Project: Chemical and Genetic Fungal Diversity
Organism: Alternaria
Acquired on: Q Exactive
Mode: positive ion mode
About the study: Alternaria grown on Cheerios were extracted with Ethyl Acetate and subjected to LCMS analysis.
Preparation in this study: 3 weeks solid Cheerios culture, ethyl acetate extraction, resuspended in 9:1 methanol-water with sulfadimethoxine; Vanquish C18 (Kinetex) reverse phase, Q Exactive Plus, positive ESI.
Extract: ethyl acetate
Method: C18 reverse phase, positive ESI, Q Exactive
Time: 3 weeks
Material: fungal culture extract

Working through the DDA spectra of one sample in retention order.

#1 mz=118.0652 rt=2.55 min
# > 50 %
91.0543 [C7H7+ (HCN lost)]; 118.0652 [C8H8N+ precursor]
# 10–50 %
72.0809; 95.0492
# ≤ 10 %
53.0390 [C4H5+ (C4H3N lost)]; 55.0546; 57.0701; 58.0654; 59.0733; 65.0386; 105.0447; 115.0540
Annotation: Ion formula C8H8N+; adduct and structure open.

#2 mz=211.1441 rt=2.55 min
# > 50 %
211.1442 [C11H19N2O2+ precursor]
# 10–50 %
57.0702 [C4H9+]; 70.0652 [C4H8N+]; 86.0964 [C5H12N+]; 165.0910 [C10H13O2+ (CH6N2 lost)]; 183.1493 [C10H19N2O+ (CO lost)]
# ≤ 10 %
67.0544 [C5H7+]; 69.0336 [C4H5O+]; 85.0648 [C5H9O+]; 91.0542 [C7H7+]; 93.0699 [C7H9+]; 95.0491 [C6H7O+]; 95.0856 [C7H11+]; 98.0601 [C5H8NO+]; 105.0699 [C8H9+]; 109.1012 [C8H13+]; 114.0913 [C6H12NO+ (C5H7NO lost)]; 119.0855 [C9H11+ (C2H8N2O2 lost)]; 128.0343; 137.0598 [C8H9O2+ (C3H10N2 lost)]; 137.0962 [C9H13O+ (C2H6N2O lost)]; 138.1278 [C9H16N+ (C2H3NO2 lost)]; 151.0866 [C8H11N2O+ (C3H8O lost)]; 152.0705 [C8H10NO2+ (C3H9N lost)]; 152.1069 [C9H14NO+ (C2H5NO lost)]; 155.1543 [C9H19N2+ (C2O2 lost)]; 160.0758; 165.0184; 165.0545; 170.0811; 170.1175 [C9H16NO2+ (C2H3N lost)]; 192.1019; 193.0497; 193.1043; 194.0809; 194.1176 [C11H16NO2+ (NH3 lost)]
Annotation: Ion formula C11H19N2O2+; adduct and structure open.

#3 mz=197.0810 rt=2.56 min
# > 50 %
137.0598 [C8H9O2+ (C2H4O2 lost)]; 197.0809 [C10H13O4+ precursor]
# 10–50 %
81.0699 [C6H9+]; 109.0648 [C7H9O+ (C3H4O3 lost)]
# ≤ 10 %
79.0542 [C6H7+]; 95.0855; 105.0699; 123.0805 [C8H11O+ (C2H2O3 lost)]; 125.0234; 133.0649 [C9H9O+ (CH2O2 + H2O lost)]; 138.0631; 142.0499; 151.0754 [C9H11O2+ (CH2O2 lost)]; 153.0910; 161.0597 [C10H9O2+ (2 H2O lost)]; 179.0703 [C10H11O3+ (H2O lost)]; 181.0860
Annotation: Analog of Terrein (CCCC1CC(=O)C(=O)C1=O); mass difference +42.0106, +C2H2O. Ion C10H13O4+, neutral C10H12O4. Probably an acetyl group added; the site is not known. Treat the relationship as a lead only.

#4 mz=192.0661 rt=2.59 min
# > 50 %
192.0650 [C10H10NO3+ precursor]
# 10–50 %
174.0550 [C10H8NO2+ (H2O lost)]
# ≤ 10 %
79.0543 [C6H7+]; 91.0543 [C7H7+]; 105.0700 [C8H9+ (C2HNO3 lost)]; 107.0492 [C7H7O+ (C3H3NO2 lost)]; 115.0542 [C9H7+ (CH3NO3 lost)]; 117.0574; 117.0699 [C9H9+ (CHNO3 lost)]; 118.0653 [C8H8N+ (C2H2O3 lost)]; 119.0492 [C8H7O+ (C2H3NO2 lost)]; 119.0855; 120.0811 [C8H10N+ (C2O3 lost)]; 121.0648 [C8H9O+ (C2HNO2 lost)]; 132.0445 [C8H6NO+ (C2H4O2 lost)]; 132.0808; 133.0649 [C9H9O+ (CHNO2 lost)]; 137.0597 [C8H9O2+ (C2HNO lost)]; 142.0653; 146.0601 [C9H8NO+ (CH2O2 lost)]; 147.0441 [C9H7O2+ (CH3NO lost)]; 147.0804; 149.0235 [C8H5O3+ (C2H5N lost)]; 150.0547 [C8H8NO2+ (C2H2O lost)]; 151.0388 [C8H7O3+ (C2H3N lost)]; 151.0755; 160.0757; 161.0835; 164.0341 [C8H6NO3+ (C2H4 lost)]; 164.0701 [C9H10NO2+ (CO lost)]; 164.1066; 165.0546 [C9H9O3+ (HCN lost)]; 174.0897; 175.0388 [C10H7O3+ (NH3 lost)]; 175.0753; 177.0419 [C9H7NO3+•]
Annotation: Tentative composition C10H10NO3+.

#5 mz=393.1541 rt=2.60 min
# > 50 %
197.0809 [C10H13O4+]
# 10–50 %
137.0598 [C8H9O2+]; 216.0880; 300.1091
# ≤ 10 %
81.0699; 109.0649 [C7H9O+]; 149.0233; 198.0842; 198.1125; 393.1511 [C20H25O8+ precursor]
Annotation: Ion formula C20H25O8+; adduct and structure open.

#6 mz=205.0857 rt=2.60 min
# > 50 %
177.0547 [C10H9O3+ (C2H4 lost)]; 187.0754 [C12H11O2+ (H2O lost)]; 205.0862 [C12H13O3+ precursor]
# 10–50 %
107.0492 [C7H7O+ (C5H6O2 lost)]; 117.0699 [C9H9+ (C3H4O3 lost)]; 124.0394; 131.0856 [C10H11+ (C2H2O3 lost)]; 135.0805 [C9H11O+ (C3H2O2 lost)]; 136.0619; 145.0649 [C10H9O+ (C2H4O2 lost)]; 146.0597; 159.0804 [C11H11O+ (CH2O2 lost)]; 161.0598 [C10H9O2+ (C2H4O lost)]; 162.0912; 163.0753 [C10H11O2+ (C2H2O lost)]; 174.0551; 176.0704; 176.1069; 177.0909 [C11H13O2+ (CO lost)]; 188.0344; 188.0711
# ≤ 10 %
55.0182 [C3H3O+]; 62.0603; 91.0542 [C7H7+]; 105.0699 [C8H9+]; 107.0855 [C8H11+ (C4H2O3 lost)]; 121.0648 [C8H9O+ (C4H4O2 lost)]; 131.0492 [C9H7O+ (C3H6O2 lost)]; 141.0699 [C11H9+ (CH2O2 + H2O lost)]; 149.0596 [C9H9O2+ (C3H4O lost)]; 149.0960 [C10H13O+ (C2O2 lost)]; 160.0746; 163.0390 [C9H7O3+ (C3H6 lost)]; 169.0647 [C12H9O+ (2 H2O lost)]; 175.0626; 186.0915
Annotation: Ion formula C12H13O3+; adduct and structure open.

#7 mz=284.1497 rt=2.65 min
# > 50 %
165.0912 [C10H13O2+]; 249.0757; 266.1027
# 10–50 %
79.0543 [C6H7+]; 91.0542 [C7H7+]; 93.0700 [C7H9+]; 95.0491 [C6H7O+]; 95.0855 [C7H11+]; 102.0550 [C4H8NO2+]; 103.0586; 105.0699 [C8H9+]; 107.0856 [C8H11+]; 109.1012 [C8H13+]; 117.0699 [C9H9+]; 119.0856 [C9H11+]; 121.0648 [C8H9O+]; 135.0805 [C9H11O+]; 136.0840; 137.0962 [C9H13O+]; 145.0649 [C10H9O+]; 147.0805 [C10H11O+]; 149.0962 [C10H13O+]; 162.0903; 163.0754 [C10H11O2+]; 164.0792; 177.0910 [C11H13O2+]; 179.0706 [C10H11O3+]; 203.0705 [C12H11O3+ (C2H11NO2 lost)]; 212.1284 [C11H18NO3+ (C3H4O2 lost)]; 220.0969 [C12H14NO3+ (C2H8O2 lost)]; 234.1120 [C13H16NO3+ (CH6O2 lost)]; 236.1006; 265.1260; 266.1379 [C14H20NO4+ (H2O lost)]; 267.0847; 284.1492 [C14H22NO5+ precursor]
Annotation: Ion formula C14H22NO5+; adduct and structure open.

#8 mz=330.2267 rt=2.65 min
# > 50 %
116.1070 [C6H14NO+]; 330.2275 [C17H32NO5+ precursor]
# 10–50 %
123.1168 [C9H15+]
# ≤ 10 %
76.0758 [C3H10NO+]; 81.0699 [C6H9+]; 84.0809 [C5H10N+]; 115.0390 [C5H7O3+]; 117.1104; 142.1227 [C8H16NO+]; 267.0156
Annotation: C17H32NO5+; most likely C17H31NO5 as [M+H]+. No structure assigned. Class: Fatty Acyls.
Ranked candidates for C17H31NO5 [M+H]+: COCCN1C(C)(C)CC(OC(=O)CCCC(=O)O)CC1(C)C (in silico), p=0.09; COCCN1C(C)(C)CC(OC(=O)CCC(=O)OC)CC1(C)C (in silico), p=0.06; other, p=0.85

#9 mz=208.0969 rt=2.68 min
# > 50 %
176.0706 [C10H10NO2+ (CH4O lost)]; 208.0968 [C11H14NO3+ precursor]
# 10–50 %
55.0546 [C4H7+]; 101.0598 [C5H9O2+]; 108.0444 [C6H6NO+]; 120.0808 [C8H10N+ (C3H4O3 lost)]; 122.0600 [C7H8NO+ (C4H6O2 lost)]; 148.0393 [C8H6NO2+ (C3H8O lost)]; 148.0756 [C9H10NO+ (C2H4O2 lost)]; 158.0602 [C10H8NO+ (CH6O2 lost)]; 180.1020 [C10H14NO2+ (CO lost)]
# ≤ 10 %
59.0494 [C3H7O+]; 80.0495 [C5H6N+]; 83.0491 [C5H7O+]; 94.0651 [C6H8N+]; 103.0543 [C8H7+]; 105.0700 [C8H9+]; 107.0492 [C7H7O+]; 113.9638; 130.0652 [C9H8N+ (C2H6O3 lost)]; 131.0492 [C9H7O+ (C2H7NO2 lost)]; 133.0522; 133.0647 [C9H9O+ (C2H5NO2 lost)]; 134.0602 [C8H8NO+ (C3H6O2 lost)]; 134.0964 [C9H12N+ (C2H2O3 lost)]; 135.0441 [C8H7O2+ (C3H7NO lost)]; 137.0599 [C8H9O2+ (C3H5NO lost)]; 149.0462; 150.0913 [C9H12NO+ (C2H2O2 lost)]; 159.0440 [C10H7O2+ (CH7NO lost)]; 161.0470; 161.0598 [C10H9O2+ (CH5NO lost)]; 162.0910 [C10H12NO+ (CH2O2 lost)]; 165.0182; 177.0750; 178.0862 [C10H12NO2+ (CH2O lost)]
Annotation: Ion formula C11H14NO3+; adduct and structure open.

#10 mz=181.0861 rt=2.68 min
# > 50 %
181.0859 [C10H13O3+ precursor]
# 10–50 %
93.0699 [C7H9+ (C3H4O3 lost)]; 121.0648 [C8H9O+ (C2H4O2 lost)]; 135.0805 [C9H11O+ (CH2O2 lost)]; 139.0754 [C8H11O2+ (C2H2O lost)]; 163.0754 [C10H11O2+ (H2O lost)]
# ≤ 10 %
55.0182 [C3H3O+]; 55.0546 [C4H7+]; 67.0544 [C5H7+]; 71.0492; 79.0543 [C6H7+]; 80.0495; 83.0492 [C5H7O+ (C5H6O2 lost)]; 91.0543 [C7H7+ (C3H6O3 lost)]; 95.0492 [C6H7O+ (C4H6O2 lost)]; 95.0855 [C7H11+ (C3H2O3 lost)]; 97.0285 [C5H5O2+ (C5H8O lost)]; 97.0649 [C6H9O+ (C4H4O2 lost)]; 101.0598 [C5H9O2+ (C5H4O lost)]; 103.0541; 107.0492 [C7H7O+ (C3H6O2 lost)]; 107.0856 [C8H11+ (C2H2O3 lost)]; 109.0648 [C7H9O+ (C3H4O2 lost)]; 111.0440 [C6H7O2+ (C4H6O lost)]; 111.0805 [C7H11O+ (C3H2O2 lost)]; 117.0699 [C9H9+ (CH2O2 + H2O lost)]; 122.0734 [C8H10O+•]; 123.0441 [C7H7O2+ (C3H6O lost)]; 136.0837; 138.0247; 138.0912; 145.0648 [C10H9O+ (2 H2O lost)]; 150.0914
Annotation: Ion formula C10H13O3+; adduct and structure open.

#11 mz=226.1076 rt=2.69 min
# > 50 %
180.1019 [C10H14NO2+ (CH2O2 lost)]
# 10–50 %
80.0495 [C5H6N+]; 101.0598 [C5H9O2+]; 108.0444 [C6H6NO+]; 122.0600 [C7H8NO+]; 150.0914 [C9H12NO+ (C2H4O3 lost)]; 208.0968 [C11H14NO3+ (H2O lost)]
# ≤ 10 %
55.0546 [C4H7+]; 83.0491 [C5H7O+]; 120.0808 [C8H10N+]; 148.0757 [C9H10NO+ (C2H6O3 lost)]; 149.0962; 162.0913 [C10H12NO+ (CH2O2 + H2O lost)]; 167.0704; 179.0704 [C10H11O3+ (CH5NO lost)]; 181.1054; 226.1080 [C11H16NO4+ precursor]
Annotation: C11H16NO4+; most likely C11H15NO4 as [M+H]+. No structure assigned.
Ranked candidates for C11H15NO4 [M+H]+: 5-[2-formyl-5-(hydroxymethyl)pyrrol-1-yl]pentanoic acid, O=Cc1ccc(CO)n1CCCCC(=O)O (in silico), p=0.11; other, p=0.89

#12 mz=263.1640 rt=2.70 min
# > 50 %
263.1632 [C16H23O3+ precursor]
# 10–50 %
81.0699 [C6H9+]; 95.0855 [C7H11+]; 109.0648 [C7H9O+]; 123.1168 [C9H15+]; 133.0649 [C9H9O+]; 133.1011 [C10H13+]; 135.0806 [C9H11O+]; 145.1011 [C11H13+]; 159.1168 [C12H15+]; 161.0597 [C10H9O2+]; 161.1325 [C12H17+]; 187.1122 [C13H15O+ (C3H8O2 lost)]; 199.1483 [C15H19+ (CH2O2 + H2O lost)]; 203.0934; 203.1431 [C14H19O+ (C2H4O2 lost)]; 204.0984; 205.1227 [C13H17O2+ (C3H6O lost)]; 227.1430 [C16H19O+ (2 H2O lost)]; 234.1125; 245.1537 [C16H21O2+ (H2O lost)]; 245.2262
# ≤ 10 %
93.0700 [C7H9+]; 105.0700 [C8H9+]; 107.0855 [C8H11+]; 109.1012 [C8H13+]; 119.0856 [C9H11+]; 121.1012; 161.0960 [C11H13O+]; 175.1481 [C13H19+ (C3H4O3 lost)]; 185.1326 [C14H17+ (C2H6O3 lost)]; 188.0700; 189.0911 [C12H13O2+ (C4H10O lost)]; 202.0862; 202.1071; 217.1587 [C15H21O+ (CH2O2 lost)]
Annotation: C16H23O3+; most likely C16H22O3 as [M+H]+. No structure assigned.
